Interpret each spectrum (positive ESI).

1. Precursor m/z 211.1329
81.070|4%
95.085|2%
107.086|2%
109.065|9% = C7H9O+ (C5H10O2 lost)
109.101|3%
123.080|44% = C8H11O+ (C4H8O2 lost)
123.117|7% = C9H15+ (C3H4O3 lost)
133.101|6% = C10H13+ (C2H6O3 lost)
151.112|100% = C10H15O+ (C2H4O2 lost)
155.085|4%
165.127|6% = C11H17O+ (CH2O2 lost)
169.101|5%
179.107|18% = C11H15O2+ (CH4O lost)
183.080|2%
183.117|4%
183.138|4%
193.101|2%
193.122|3%
196.088|2%
196.125|3%
211.133|9% = precursor
-> Ion formula C12H19O3+; adduct and structure open. Estimated probability 1.00. It comes off at 13.6 min.

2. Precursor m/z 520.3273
84.081|6% = C5H10N+
97.065|23% = C6H9O+
124.076|6% = C7H10NO+
142.086|67% = C7H12NO2+
156.102|13% = C8H14NO2+
167.107|8% = C10H15O2+
196.133|7% = C11H18NO2+
209.117|6% = C12H17O3+
238.144|8% = C13H20NO3+
255.085|5% = C12H15O6+
256.154|27% = C13H22NO4+
347.222|4% = C21H31O4+ (C8H15NO3 lost)
348.217|10% = C20H30NO4+ (C9H16O3 lost)
424.284|15% = C27H38NO3+ (C2H8O4 lost)
442.296|10% = C27H40NO4+ (C2H6O3 lost)
447.293|25%
448.297|16%
458.325|7% = C28H44NO4+ (CH2O3 lost)
484.306|28% = C29H42NO5+ (2 H2O lost)
502.224|5%
502.316|100% = C29H44NO6+ (H2O lost)
520.325|30% = precursor
-> Ion formula C29H46NO7+; adduct and structure open. Estimated probability 0.93. It comes off at 13.6 min.

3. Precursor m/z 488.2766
86.096|13% = C5H12N+
104.107|53% = C5H14NO+
117.055|9% = C5H9O3+
125.000|9% = C2H6O4P+
184.073|100% = C5H15NO4P+
-> Fragments are those of a lysophosphatidylcholine. Mass fits LPC 16:4, C24H42NO7P, as [M+H]+. It comes off at 14.5 min.

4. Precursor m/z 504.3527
87.044|15% = C4H7O2+
89.059|100% = C4H9O2+
121.065|22% = C8H9O+
131.071|7% = C6H11O3+
133.065|52% = C9H9O+
133.086|79% = C6H13O3+
135.080|11% = C9H11O+
147.081|35% = C10H11O+
149.097|7% = C10H13O+
159.080|7% = C11H11O+
161.096|46% = C11H13O+
165.091|7% = C10H13O2+
175.112|100% = C12H15O+
177.113|10%
187.112|7% = C13H15O+
191.107|9% = C12H15O2+
201.128|14% = C14H17O+
205.122|18% = C13H17O2+
219.138|60% = C14H19O2+
231.174|28% = C16H23O+
263.166|8%
275.201|16% = C18H27O2+
-> C26H50NO8+; most likely C26H46O8 as [M+NH4]+. No structure assigned. Estimated probability 0.97. It comes off at 14.7 min.

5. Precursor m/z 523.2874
111.042|13% = C4H8NaO2+
141.016|18% = C4H6NaO4+
155.068|41% = C6H12NaO3+
169.048|16% = C6H10NaO4+
183.099|36% = C8H16NaO3+
185.042|38% = C6H10NaO5+
199.095|26% = C8H16NaO4+
202.046|11% = C8H10O6+•
229.068|27% = C8H14NaO6+
243.120|27% = C10H20NaO5+
246.070|22%
257.099|39% = C10H18NaO6+
260.125|11%
273.097|12% = C12H17O7+
302.138|10%
421.231|11%
435.207|17%
436.216|12%
465.283|100% = C24H42NaO7+ (C2H2O2 lost)
466.299|16%
468.210|15%
505.293|36%
-> C26H44NaO9+; most likely C26H44O9 as [M+Na]+. No structure assigned. Estimated probability 0.92. It comes off at 15.0 min.

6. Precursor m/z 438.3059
57.033|100% = C3H5O+
59.049|40% = C3H7O+
65.028|5%
69.070|9% = C5H9+
78.081|5%
81.070|29% = C6H9+
84.954|6%
86.036|5%
97.065|23% = C6H9O+
99.080|40% = C6H11O+
115.075|88% = C6H11O2+
117.091|17% = C6H13O2+
131.070|38% = C6H11O3+
147.972|5%
152.020|5% = C3H6NO6+
157.122|99% = C9H17O2+
174.134|5%
202.976|5%
245.796|6%
270.803|5%
286.115|5%
300.720|5%
-> C21H44NO8+; most likely C21H40O8 as [M+NH4]+. No structure assigned. Estimated probability 0.98. It comes off at 15.1 min.

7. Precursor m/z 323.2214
81.070|13% = C6H9+
91.054|14% = C7H7+
93.070|16% = C7H9+
95.085|12% = C7H11+
105.070|11% = C8H9+
107.085|19% = C8H11+
119.086|32% = C9H11+
121.101|67% = C9H13+
131.086|20% = C10H11+ (C9H20O4 lost)
133.101|100% = C10H13+ (C9H18O4 lost)
135.117|46% = C10H15+ (C9H16O4 lost)
145.101|22% = C11H13+ (C8H18O4 lost)
147.117|60% = C11H15+ (C8H16O4 lost)
157.101|12% = C12H13+ (C7H18O4 lost)
171.117|19% = C13H15+ (C6H16O4 lost)
189.164|16% = C14H21+ (C5H10O4 lost)
203.180|29% = C15H23+ (C4H8O4 lost)
213.164|69% = C16H21+ (C3H10O4 lost)
231.174|87% = C16H23O+ (C3H8O3 lost)
232.178|12%
249.185|26% = C16H25O2+ (C3H6O2 lost)
323.223|13% = precursor
-> Ion formula C19H31O4+; adduct and structure open. Estimated probability 1.00. It comes off at 15.2 min.

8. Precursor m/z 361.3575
69.070|24% = C5H9+
70.065|7% = C4H8N+
72.081|100% = C4H10N+
79.054|3%
81.070|95% = C6H9+
84.081|9% = C5H10N+
89.107|5% = C4H13N2+
93.070|4%
95.085|25% = C7H11+
107.085|5% = C8H11+
109.101|7% = C8H13+
121.101|15% = C9H13+
123.117|4% = C9H15+
135.117|5% = C10H15+
137.133|33% = C10H17+
138.128|6% = C9H16N+
140.143|41% = C9H18N+
149.133|6% = C11H17+
157.170|22% = C9H21N2+
290.284|4% = C20H36N+ (C4H9N lost)
344.333|3%
361.358|20% = precursor
-> C24H45N2+; most likely C24H44N2 as [M+H]+. No structure assigned. Estimated probability 0.89. It comes off at 15.6 min.

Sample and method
Source given for the study: environmental samples
MS platform: Q Exactive
Preparation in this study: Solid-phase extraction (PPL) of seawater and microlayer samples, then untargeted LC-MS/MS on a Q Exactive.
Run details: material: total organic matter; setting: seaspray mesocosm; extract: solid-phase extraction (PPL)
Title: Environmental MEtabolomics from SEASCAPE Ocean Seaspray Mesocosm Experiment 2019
